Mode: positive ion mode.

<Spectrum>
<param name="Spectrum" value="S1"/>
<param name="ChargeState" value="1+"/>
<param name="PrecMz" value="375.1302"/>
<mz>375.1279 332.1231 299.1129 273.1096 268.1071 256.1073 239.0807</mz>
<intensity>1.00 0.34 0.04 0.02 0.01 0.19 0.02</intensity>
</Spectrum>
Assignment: C17H19N4O6+; most likely C17H18N4O6 as [M+H]+. No structure assigned. Likely class: Indoles and derivatives. Confidence 0.86. tR 126 s.

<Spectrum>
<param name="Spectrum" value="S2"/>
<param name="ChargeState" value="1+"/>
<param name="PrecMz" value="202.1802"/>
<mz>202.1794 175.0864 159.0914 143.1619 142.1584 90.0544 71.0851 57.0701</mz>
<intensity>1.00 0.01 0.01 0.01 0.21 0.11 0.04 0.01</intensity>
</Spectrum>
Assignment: C11H24NO2+; most likely C11H23NO2 as [M+H]+. No structure assigned. Confidence 0.98. tR 303 s.

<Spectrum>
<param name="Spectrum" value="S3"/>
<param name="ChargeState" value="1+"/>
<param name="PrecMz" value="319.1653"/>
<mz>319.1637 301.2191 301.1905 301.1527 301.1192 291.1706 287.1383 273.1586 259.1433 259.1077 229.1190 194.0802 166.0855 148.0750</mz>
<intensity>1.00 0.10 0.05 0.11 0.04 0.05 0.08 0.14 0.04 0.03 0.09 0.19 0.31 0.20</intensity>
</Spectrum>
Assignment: The ion is C17H23N2O4+. Confidence 0.99. tR 300 s.

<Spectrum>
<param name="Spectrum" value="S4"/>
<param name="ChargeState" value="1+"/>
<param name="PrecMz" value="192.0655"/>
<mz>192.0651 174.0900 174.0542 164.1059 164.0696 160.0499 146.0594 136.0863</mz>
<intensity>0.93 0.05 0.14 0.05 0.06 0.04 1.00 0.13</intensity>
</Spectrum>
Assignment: The ion is C10H10NO3+. Confidence 1.00. tR 205 s.

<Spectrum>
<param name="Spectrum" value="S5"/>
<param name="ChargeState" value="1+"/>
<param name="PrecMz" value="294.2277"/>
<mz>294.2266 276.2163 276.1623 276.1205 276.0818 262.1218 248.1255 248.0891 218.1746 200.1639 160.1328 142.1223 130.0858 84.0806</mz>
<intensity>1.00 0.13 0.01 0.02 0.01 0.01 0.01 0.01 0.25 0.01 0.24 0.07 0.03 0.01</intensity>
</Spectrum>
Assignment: C14H32NO5+; most likely C14H31NO5 as [M+H]+. No structure assigned. Confidence 0.97. tR 129 s.
Ranked candidates for C14H31NO5 [M+H]+: CC(O)COCCN(CC(C)O)CC(C)OCC(C)O: 18%; not listed: 82%

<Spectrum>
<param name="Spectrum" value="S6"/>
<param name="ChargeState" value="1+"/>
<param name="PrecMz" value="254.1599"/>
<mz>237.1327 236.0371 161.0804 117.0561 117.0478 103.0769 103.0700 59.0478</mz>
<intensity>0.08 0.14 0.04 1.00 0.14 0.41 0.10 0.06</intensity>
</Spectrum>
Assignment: The ion is C10H24NO6+. This ion alone may not settle the call. Confidence 0.98. tR 211 s.

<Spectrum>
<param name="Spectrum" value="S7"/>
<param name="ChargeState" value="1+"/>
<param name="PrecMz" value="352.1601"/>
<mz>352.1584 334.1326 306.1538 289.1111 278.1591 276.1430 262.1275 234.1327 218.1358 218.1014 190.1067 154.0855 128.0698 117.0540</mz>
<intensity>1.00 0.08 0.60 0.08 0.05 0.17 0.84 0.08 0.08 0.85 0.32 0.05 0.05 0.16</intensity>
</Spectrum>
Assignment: C14H26NO9+; most likely C14H25NO9 as [M+H]+. No structure assigned. Likely class: Carboxylic acids and derivatives. Confidence 0.80. tR 147 s.

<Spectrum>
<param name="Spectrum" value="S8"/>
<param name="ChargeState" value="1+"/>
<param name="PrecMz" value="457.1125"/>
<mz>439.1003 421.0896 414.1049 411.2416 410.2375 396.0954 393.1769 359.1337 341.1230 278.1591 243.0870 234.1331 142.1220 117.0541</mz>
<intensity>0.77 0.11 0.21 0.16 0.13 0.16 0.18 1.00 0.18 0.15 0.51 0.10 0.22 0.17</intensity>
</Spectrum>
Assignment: Tentative: flavin mononucleotide (C17H21N4O9P, [M+H]+), Cc1cc2nc3c(O)nc(=O)nc-3n(CC(O)C(O)C(O)COP(=O)(O)O)c2cc1C, or a close isomer. tR 169 s.

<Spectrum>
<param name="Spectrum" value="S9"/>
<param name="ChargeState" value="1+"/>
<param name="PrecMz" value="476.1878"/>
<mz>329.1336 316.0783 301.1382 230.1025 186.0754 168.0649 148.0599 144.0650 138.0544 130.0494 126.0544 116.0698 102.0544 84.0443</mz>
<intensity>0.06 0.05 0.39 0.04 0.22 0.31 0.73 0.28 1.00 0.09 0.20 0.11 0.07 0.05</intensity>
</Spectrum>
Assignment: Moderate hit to (anNAM)-Ae, C(=O)(O)CCC(NC(=O)C(C)NC(=O)C(C)OC1C(O)C2COC(O2)C1NC(C)=O)C(=O)O; C19H29N3O11 as [M+H]+. The formula is firmer than the structure. tR 137 s.

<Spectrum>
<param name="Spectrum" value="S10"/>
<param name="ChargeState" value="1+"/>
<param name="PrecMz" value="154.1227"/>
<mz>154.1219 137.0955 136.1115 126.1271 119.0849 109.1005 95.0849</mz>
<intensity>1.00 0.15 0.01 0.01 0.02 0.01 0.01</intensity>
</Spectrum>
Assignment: The ion is C9H16NO+. Confidence 1.00. tR 147 s.

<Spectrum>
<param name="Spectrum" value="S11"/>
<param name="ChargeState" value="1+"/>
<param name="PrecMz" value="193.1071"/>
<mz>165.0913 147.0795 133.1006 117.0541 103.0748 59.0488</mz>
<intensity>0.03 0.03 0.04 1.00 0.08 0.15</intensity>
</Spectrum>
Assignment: C8H17O5+; most likely C8H16O5 as [M+H]+. No structure assigned. Confidence 0.99. tR 184 s.
Ranked candidates for C8H16O5 [M+H]+: 2-(2-methoxyethoxy)ethyl 2-methoxyacetate, COCCOCCOC(=O)COC: 9%; 2-(2-methoxyethoxy)ethyl 2-hydroxypropanoate, COCCOCCOC(=O)C(C)O: 4%; not listed: 87%

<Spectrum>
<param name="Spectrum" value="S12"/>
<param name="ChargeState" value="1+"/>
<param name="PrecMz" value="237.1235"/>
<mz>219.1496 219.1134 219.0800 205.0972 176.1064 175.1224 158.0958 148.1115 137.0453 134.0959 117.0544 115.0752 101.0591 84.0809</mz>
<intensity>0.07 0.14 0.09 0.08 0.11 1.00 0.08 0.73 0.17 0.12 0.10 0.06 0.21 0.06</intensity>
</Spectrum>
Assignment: C12H17N2O3+; most likely C12H16N2O3 as [M+H]+. No structure assigned. Confidence 0.80. tR 191 s.

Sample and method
Source given for the study: environmental samples
Mass spectrometer: LTQ Orbitrap Elite
Study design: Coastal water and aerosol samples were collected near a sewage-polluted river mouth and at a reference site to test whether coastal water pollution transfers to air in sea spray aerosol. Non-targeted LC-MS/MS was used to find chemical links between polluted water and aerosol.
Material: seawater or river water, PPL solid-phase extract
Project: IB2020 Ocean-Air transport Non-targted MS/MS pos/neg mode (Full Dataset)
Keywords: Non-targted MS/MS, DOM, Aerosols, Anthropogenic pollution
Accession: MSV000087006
